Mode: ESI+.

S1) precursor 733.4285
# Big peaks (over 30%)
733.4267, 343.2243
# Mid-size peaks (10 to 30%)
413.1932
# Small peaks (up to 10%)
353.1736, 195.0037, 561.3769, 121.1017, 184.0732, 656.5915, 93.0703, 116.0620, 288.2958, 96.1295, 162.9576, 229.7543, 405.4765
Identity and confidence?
No confident match or formula. Collision energy 27.5.

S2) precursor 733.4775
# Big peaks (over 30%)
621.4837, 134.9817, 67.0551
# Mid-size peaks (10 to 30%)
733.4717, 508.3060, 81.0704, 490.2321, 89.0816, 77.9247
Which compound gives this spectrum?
Not annotated. Collision energy 27.5.

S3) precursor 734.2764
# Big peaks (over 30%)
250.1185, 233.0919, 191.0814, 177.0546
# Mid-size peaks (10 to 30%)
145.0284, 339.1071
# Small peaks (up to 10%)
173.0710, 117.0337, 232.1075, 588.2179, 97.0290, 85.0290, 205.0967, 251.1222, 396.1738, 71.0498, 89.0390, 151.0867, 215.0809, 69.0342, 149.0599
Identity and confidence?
No annotation. Collision energy 27.5.

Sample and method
Study organism: Leonurus japonicus
MS platform: Q Exactive
Title: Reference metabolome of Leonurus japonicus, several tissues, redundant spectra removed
